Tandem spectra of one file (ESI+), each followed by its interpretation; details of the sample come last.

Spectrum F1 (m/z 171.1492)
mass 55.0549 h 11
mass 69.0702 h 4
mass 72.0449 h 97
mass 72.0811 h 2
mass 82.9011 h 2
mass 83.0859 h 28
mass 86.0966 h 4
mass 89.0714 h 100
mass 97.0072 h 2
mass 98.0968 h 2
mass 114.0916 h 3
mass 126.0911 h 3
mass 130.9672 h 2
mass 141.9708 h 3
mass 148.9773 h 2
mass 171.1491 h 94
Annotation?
Ion C9H19N2O+, likely [M+H]+ of C9H18N2O; structure open. Confidence 0.94. tR 186 s.
Ranked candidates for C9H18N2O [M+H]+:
3-Cyclohexyl-1,1-dimethylurea, CN(C)C(=O)NC1CCCCC1: 0.38
none of these: 0.62
Fragment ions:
171.1491 C9H19N2O+ precursor
89.0714 C3H9N2O+ (C6H10 lost)
83.0859 C6H11+ (C3H8N2O lost)
72.0449 C3H6NO+ (C6H13N lost)
55.0549 C4H7+ (C5H12N2O lost)

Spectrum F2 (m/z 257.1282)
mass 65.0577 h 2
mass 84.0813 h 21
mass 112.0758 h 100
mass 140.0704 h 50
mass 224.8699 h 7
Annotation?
Composition C15H17N2O2+; not identified further. Confidence 1.00. tR 198 s.
Fragment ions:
140.0704 C7H10NO2+ (C8H7N lost)
112.0758 C6H10NO+ (C9H7NO lost)
84.0813 C5H10N+ (C10H7NO2 lost)

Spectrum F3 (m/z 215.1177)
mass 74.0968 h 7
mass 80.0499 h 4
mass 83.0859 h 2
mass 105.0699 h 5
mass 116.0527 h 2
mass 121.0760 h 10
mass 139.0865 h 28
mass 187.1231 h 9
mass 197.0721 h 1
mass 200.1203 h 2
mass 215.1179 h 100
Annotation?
Composition C13H15N2O+; not identified further. Confidence 1.00. tR 183 s.
Fragment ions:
215.1179 C13H15N2O+ precursor
187.1231 C12H15N2+ (CO lost)
139.0865 C7H11N2O+ (C6H4 lost)
121.0760 C7H9N2+ (C6H6O lost)
105.0699 C8H9+ (C5H6N2O lost)
83.0859 C6H11+ (C7H4N2O lost)
80.0499 C5H6N+ (C8H9NO lost)

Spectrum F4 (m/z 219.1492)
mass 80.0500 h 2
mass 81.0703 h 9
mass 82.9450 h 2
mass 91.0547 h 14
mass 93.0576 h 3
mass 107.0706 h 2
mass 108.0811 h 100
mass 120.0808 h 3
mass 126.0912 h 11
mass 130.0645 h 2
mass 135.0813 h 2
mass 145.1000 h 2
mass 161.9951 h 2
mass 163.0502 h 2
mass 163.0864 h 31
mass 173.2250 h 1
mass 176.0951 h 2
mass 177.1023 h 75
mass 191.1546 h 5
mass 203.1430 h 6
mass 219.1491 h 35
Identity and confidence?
Composition C13H19N2O+; not identified further. Confidence 0.96. tR 189 s.
Fragment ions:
219.1491 C13H19N2O+ precursor
191.1546 C12H19N2+ (CO lost)
177.1023 C10H13N2O+ (C3H6 lost)
163.0864 C9H11N2O+ (C4H8 lost)
126.0912 C7H12NO+ (C6H7N lost)
108.0811 C7H10N+ (C6H9NO lost)
91.0547 C7H7+ (C6H12N2O lost)
81.0703 C6H9+ (C7H10N2O lost)

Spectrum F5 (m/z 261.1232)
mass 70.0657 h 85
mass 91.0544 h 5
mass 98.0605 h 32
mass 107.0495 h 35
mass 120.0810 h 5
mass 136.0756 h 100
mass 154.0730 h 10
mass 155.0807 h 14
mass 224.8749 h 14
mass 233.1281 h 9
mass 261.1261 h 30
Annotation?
Neutral formula C14H16N2O3 ([M+H]+); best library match cyclo(tyrosyl-prolyl), SMILES O=C1C(Cc2ccc(O)cc2)N=C(O)C2CCCN12. (Organic acids and derivatives / Carboxylic acids and derivatives). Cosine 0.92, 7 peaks. tR 180 s.
Fragment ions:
261.1261 C14H17N2O3+ precursor
233.1281 C13H17N2O2+ (CO lost)
155.0807 C7H11N2O2+ (piece *C1N=C(O)C2CCCN2C1=O)
136.0756 C8H10NO+ tyrosine immonium
107.0495 C7H7O+ hydroxybenzyl
98.0605 C5H8NO+ (C9H9NO2 lost)
70.0657 C4H8N+ pyrrolinium (proline/pyrrolidine immonium)

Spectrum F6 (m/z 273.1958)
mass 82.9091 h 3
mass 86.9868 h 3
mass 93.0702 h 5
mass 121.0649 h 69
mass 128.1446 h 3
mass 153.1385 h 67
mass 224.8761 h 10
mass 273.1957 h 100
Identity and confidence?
Composition C17H25N2O+; not identified further. Confidence 0.99. tR 174 s.
Fragment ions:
273.1957 C17H25N2O+ precursor
153.1385 C9H17N2+ (C8H8O lost)
121.0649 C8H9O+ (C9H16N2 lost)
93.0702 C7H9+ (C10H16N2O lost)

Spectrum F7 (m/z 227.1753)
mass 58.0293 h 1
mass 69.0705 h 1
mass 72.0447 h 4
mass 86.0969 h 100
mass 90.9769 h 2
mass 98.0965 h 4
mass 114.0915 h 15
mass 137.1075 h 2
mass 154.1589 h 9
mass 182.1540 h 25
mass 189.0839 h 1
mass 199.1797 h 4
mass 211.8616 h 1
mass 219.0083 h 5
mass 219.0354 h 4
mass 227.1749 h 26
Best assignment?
Composition C12H23N2O2+; not identified further. Class: Carboxylic acids and derivatives. Confidence 1.00. tR 184 s.
Fragment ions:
227.1749 C12H23N2O2+ precursor
182.1540 C11H20NO+ (CH3NO lost)
154.1589 C10H20N+ (C2H3NO2 lost)
114.0915 C6H12NO+ (C6H11NO lost)
86.0969 C5H12N+ (C7H11NO2 lost)
72.0447 C3H6NO+ (C9H17NO lost)

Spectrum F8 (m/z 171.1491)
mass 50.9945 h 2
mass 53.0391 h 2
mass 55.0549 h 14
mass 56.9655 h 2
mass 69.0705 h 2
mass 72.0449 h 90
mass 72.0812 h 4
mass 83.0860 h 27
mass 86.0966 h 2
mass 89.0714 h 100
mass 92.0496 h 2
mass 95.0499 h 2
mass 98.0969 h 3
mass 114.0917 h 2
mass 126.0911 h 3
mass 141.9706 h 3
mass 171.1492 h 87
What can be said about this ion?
Ion C9H19N2O+, likely [M+H]+ of C9H18N2O; structure open. Confidence 0.94. tR 176 s.
Ranked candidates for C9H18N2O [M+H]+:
3-Cyclohexyl-1,1-dimethylurea, CN(C)C(=O)NC1CCCCC1: 0.38
none of these: 0.62
Fragment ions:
171.1492 C9H19N2O+ precursor
89.0714 C3H9N2O+ (C6H10 lost)
83.0860 C6H11+ (C3H8N2O lost)
72.0449 C3H6NO+ (C6H13N lost)
55.0549 C4H7+ (C5H12N2O lost)

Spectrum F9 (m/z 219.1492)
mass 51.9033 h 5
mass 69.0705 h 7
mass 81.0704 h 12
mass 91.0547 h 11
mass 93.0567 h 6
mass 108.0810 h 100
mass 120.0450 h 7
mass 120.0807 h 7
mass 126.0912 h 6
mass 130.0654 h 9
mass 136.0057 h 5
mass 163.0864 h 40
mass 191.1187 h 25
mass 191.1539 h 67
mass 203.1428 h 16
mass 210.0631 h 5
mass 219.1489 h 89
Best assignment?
Composition C13H19N2O+; not identified further. Confidence 0.99. tR 194 s.
Fragment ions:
219.1489 C13H19N2O+ precursor
191.1539 C12H19N2+ (CO lost)
191.1187 C11H15N2O+ (C2H4 lost)
163.0864 C9H11N2O+ (C4H8 lost)
130.0654 C9H8N+ (C4H11NO lost)
126.0912 C7H12NO+ (C6H7N lost)
120.0807 C8H10N+ (C5H9NO lost)
120.0450 C7H6NO+ (C6H13N lost)
108.0810 C7H10N+ (C6H9NO lost)
91.0547 C7H7+ (C6H12N2O lost)
81.0704 C6H9+ (C7H10N2O lost)
69.0705 C5H9+ (C8H10N2O lost)

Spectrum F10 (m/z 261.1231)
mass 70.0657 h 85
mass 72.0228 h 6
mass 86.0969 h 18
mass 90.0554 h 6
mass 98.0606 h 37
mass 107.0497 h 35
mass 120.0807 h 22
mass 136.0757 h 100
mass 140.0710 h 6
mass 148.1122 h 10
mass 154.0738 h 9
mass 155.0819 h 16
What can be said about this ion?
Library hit: cyclo(tyrosyl-prolyl); C14H16N2O3; [M+H]+; c1cc(O)ccc1CC1N=C(O)C2CCCN2C1=O. Class: Organic acids and derivatives / Carboxylic acids and derivatives. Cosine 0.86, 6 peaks. tR 185 s.
Fragment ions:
155.0819 C7H11N2O2+ (piece *C1N=C(O)C2CCCN2C1=O)
136.0757 C8H10NO+ tyrosine immonium
107.0497 C7H7O+ hydroxybenzyl
98.0606 C5H8NO+ (C9H9NO2 lost)
70.0657 C4H8N+ pyrrolinium (proline/pyrrolidine immonium)

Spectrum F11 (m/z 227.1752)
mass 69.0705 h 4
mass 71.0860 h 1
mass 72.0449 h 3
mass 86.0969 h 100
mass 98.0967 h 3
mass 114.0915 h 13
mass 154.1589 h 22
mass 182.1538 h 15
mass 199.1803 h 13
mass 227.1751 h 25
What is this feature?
Composition C12H23N2O2+; not identified further. Class: Carboxylic acids and derivatives. Confidence 1.00. tR 189 s.
Fragment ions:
227.1751 C12H23N2O2+ precursor
199.1803 C11H23N2O+ (CO lost)
182.1538 C11H20NO+ (CH3NO lost)
154.1589 C10H20N+ (C2H3NO2 lost)
114.0915 C6H12NO+ (C6H11NO lost)
86.0969 C5H12N+ (C7H11NO2 lost)
69.0705 C5H9+ (C7H14N2O2 lost)

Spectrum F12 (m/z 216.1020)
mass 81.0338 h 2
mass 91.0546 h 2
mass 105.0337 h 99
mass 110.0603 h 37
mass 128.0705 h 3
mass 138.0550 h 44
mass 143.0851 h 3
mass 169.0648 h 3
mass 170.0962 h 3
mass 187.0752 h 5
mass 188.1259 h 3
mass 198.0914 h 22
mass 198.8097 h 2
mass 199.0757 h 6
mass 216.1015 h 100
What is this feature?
Ion C13H14NO2+, likely [M+H]+ of C13H13NO2; structure open. Confidence 0.96. tR 185 s.
Ranked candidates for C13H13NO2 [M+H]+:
5-phenacyl-2,3-dihydro-1H-pyridin-6-one, O=C1NCCC=C1CC(=O)c1ccccc1: 0.50
3-benzoyl-1-ethenylpyrrolidin-2-one, C=CN1CCC(C(=O)c2ccccc2)C1=O: 0.06
none of these: 0.44
Fragment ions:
216.1015 C13H14NO2+ precursor
199.0757 C13H11O2+ (NH3 lost)
198.0914 C13H12NO+ (H2O lost)
187.0752 C12H11O2+ (CH3N lost)
138.0550 C7H8NO2+ (C6H6 lost)
110.0603 C6H8NO+ (C7H6O lost)
105.0337 C7H5O+ (C6H9NO lost)

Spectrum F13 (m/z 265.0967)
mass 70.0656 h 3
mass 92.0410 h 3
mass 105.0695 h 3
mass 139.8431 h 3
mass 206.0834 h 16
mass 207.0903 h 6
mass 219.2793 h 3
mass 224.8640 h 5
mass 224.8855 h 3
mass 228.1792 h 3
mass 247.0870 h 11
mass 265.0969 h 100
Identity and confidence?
Ion C16H13N2O2+, likely [M+H]+ of C16H12N2O2; structure open. Confidence 0.96. tR 180 s.
Ranked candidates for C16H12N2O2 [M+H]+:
Perlolyrine, OCc1ccc(-c2nccc3c2[nH]c2ccccc23)o1: 0.49
OCc1ccc(-c2nccc3[nH]c4ccccc4c23)o1: 0.06
none of these: 0.45
Fragment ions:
265.0969 C16H13N2O2+ precursor
247.0870 C16H11N2O+ (H2O lost)
206.0834 C14H10N2+•
105.0695 C8H9+ (C8H4N2O2 lost)

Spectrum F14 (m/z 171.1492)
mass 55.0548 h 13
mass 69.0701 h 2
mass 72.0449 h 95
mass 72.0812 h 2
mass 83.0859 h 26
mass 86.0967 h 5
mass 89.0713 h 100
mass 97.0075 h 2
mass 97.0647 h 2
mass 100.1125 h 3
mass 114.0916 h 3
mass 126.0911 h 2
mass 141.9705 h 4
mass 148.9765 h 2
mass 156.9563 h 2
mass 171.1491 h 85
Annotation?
Ion C9H19N2O+, likely [M+H]+ of C9H18N2O; structure open. Confidence 0.94. tR 192 s.
Ranked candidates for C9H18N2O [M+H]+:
3-Cyclohexyl-1,1-dimethylurea, CN(C)C(=O)NC1CCCCC1: 0.38
none of these: 0.62
Fragment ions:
171.1491 C9H19N2O+ precursor
89.0713 C3H9N2O+ (C6H10 lost)
86.0967 C5H12N+ (C4H7NO lost)
83.0859 C6H11+ (C3H8N2O lost)
72.0449 C3H6NO+ (C6H13N lost)
55.0548 C4H7+ (C5H12N2O lost)

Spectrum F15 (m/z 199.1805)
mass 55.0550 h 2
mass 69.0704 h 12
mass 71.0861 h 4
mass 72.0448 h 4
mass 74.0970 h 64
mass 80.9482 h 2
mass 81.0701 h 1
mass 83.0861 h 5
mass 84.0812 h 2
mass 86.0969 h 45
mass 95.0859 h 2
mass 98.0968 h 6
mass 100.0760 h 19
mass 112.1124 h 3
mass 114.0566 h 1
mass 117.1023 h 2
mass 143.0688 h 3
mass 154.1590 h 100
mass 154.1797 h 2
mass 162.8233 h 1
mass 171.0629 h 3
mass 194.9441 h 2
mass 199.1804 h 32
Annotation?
Composition C11H23N2O+; not identified further. May be an in-source fragment. Confidence 0.98. tR 188 s.
Fragment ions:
199.1804 C11H23N2O+ precursor
154.1590 C10H20N+ (CH3NO lost)
100.0760 C5H10NO+ (C6H13N lost)
98.0968 C6H12N+ (C5H11NO lost)
86.0969 C5H12N+ (C6H11NO lost)
83.0861 C6H11+ (C5H12N2O lost)
74.0970 C4H12N+ (C7H11NO lost)
72.0448 C3H6NO+ (C8H17N lost)
69.0704 C5H9+ (C6H14N2O lost)

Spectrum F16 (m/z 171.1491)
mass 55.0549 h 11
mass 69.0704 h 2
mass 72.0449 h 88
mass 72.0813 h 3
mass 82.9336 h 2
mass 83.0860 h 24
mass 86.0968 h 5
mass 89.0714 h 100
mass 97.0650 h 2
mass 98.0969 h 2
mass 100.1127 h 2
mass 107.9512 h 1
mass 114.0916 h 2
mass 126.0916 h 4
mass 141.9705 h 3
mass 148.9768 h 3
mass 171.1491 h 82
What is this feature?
Ion C9H19N2O+, likely [M+H]+ of C9H18N2O; structure open. Confidence 0.94. tR 181 s.
Ranked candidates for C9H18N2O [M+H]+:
3-Cyclohexyl-1,1-dimethylurea, CN(C)C(=O)NC1CCCCC1: 0.38
none of these: 0.62
Fragment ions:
171.1491 C9H19N2O+ precursor
126.0916 C7H12NO+ (C2H7N lost)
89.0714 C3H9N2O+ (C6H10 lost)
86.0968 C5H12N+ (C4H7NO lost)
83.0860 C6H11+ (C3H8N2O lost)
72.0449 C3H6NO+ (C6H13N lost)
55.0549 C4H7+ (C5H12N2O lost)

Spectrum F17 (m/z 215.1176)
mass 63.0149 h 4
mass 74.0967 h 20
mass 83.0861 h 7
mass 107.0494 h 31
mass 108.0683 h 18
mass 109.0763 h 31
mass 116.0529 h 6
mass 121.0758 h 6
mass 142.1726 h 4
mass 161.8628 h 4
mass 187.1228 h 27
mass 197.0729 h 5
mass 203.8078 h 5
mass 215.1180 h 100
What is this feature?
Ion C13H15N2O+, likely [M+H]+ of C13H14N2O; structure open. Confidence 0.92. tR 192 s.
Ranked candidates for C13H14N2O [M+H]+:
2-[(4-aminoanilino)methyl]phenol, Nc1ccc(NCc2ccccc2O)cc1: 0.21
4-[(4-aminoanilino)methyl]phenol, Nc1ccc(NCc2ccc(O)cc2)cc1: 0.04
none of these: 0.75
Fragment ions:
215.1180 C13H15N2O+ precursor
187.1228 C12H15N2+ (CO lost)
121.0758 C7H9N2+ (C6H6O lost)
109.0763 C6H9N2+ (C7H6O lost)
108.0683 C6H8N2+•
107.0494 C7H7O+ (C6H8N2 lost)
83.0861 C6H11+ (C7H4N2O lost)

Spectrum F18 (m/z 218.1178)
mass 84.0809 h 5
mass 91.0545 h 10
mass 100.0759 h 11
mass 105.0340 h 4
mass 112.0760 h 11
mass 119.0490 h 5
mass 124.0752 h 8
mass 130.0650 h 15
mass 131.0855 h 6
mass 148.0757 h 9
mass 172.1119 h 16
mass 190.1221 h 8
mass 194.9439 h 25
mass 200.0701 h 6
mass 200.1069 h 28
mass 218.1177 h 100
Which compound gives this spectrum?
Ion C13H16NO2+, likely [M+H]+ of C13H15NO2; structure open. Confidence 0.91. tR 193 s.
Ranked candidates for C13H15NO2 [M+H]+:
1-phenacylpiperidin-2-one, O=C(CN1CCCCC1=O)c1ccccc1: 0.49
O=C1CCCCN1C=Cc1ccccc1O (in silico): 0.04
none of these: 0.47
Fragment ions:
218.1177 C13H16NO2+ precursor
200.1069 C13H14NO+ (H2O lost)
190.1221 C12H16NO+ (CO lost)
172.1119 C12H14N+ (CH2O2 lost)
148.0757 C9H10NO+ (C4H6O lost)
131.0855 C10H11+ (C3H5NO2 lost)
130.0650 C9H8N+ (C4H8O2 lost)
124.0752 C7H10NO+ (C6H6O lost)
119.0490 C8H7O+ (C5H9NO lost)
112.0760 C6H10NO+ (C7H6O lost)
105.0340 C7H5O+ (C6H11NO lost)
100.0759 C5H10NO+ (C8H6O lost)
91.0545 C7H7+ (C6H9NO2 lost)
84.0809 C5H10N+ (C8H6O2 lost)

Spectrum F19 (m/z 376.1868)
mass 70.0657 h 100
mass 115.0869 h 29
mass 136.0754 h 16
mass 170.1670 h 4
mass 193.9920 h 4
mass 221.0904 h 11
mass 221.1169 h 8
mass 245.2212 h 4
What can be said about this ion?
Ion C19H26N3O5+, likely [M+H]+ of C19H25N3O5; structure open. Class: Carboxylic acids and derivatives. Confidence 0.96. tR 180 s.
Ranked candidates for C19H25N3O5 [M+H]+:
CC(C)C(=O)C(=O)NC(Cc1ccc(O)cc1)C(=O)N1CCCC1C(N)=O (in silico): 0.14
none of these: 0.86
Fragment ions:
221.1169 C13H17O3+ (C6H9N3O2 lost)
136.0754 C8H10NO+
115.0869 C5H11N2O+
70.0657 C4H8N+

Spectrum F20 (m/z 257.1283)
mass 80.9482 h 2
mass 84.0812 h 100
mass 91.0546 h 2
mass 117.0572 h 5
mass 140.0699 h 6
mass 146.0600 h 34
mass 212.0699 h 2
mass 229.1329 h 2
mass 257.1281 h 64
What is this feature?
Composition C15H17N2O2+; not identified further. Confidence 0.99. tR 192 s.
Fragment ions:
257.1281 C15H17N2O2+ precursor
146.0600 C9H8NO+ (C6H9NO lost)
140.0699 C7H10NO2+ (C8H7N lost)
84.0812 C5H10N+ (C10H7NO2 lost)

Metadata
Sample origin: Escherichia coli
Acquired on: Q Exactive HF
Preparation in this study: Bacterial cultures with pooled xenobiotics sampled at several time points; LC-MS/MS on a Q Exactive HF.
Time: time point 2
Method: Q Exactive HF
Project: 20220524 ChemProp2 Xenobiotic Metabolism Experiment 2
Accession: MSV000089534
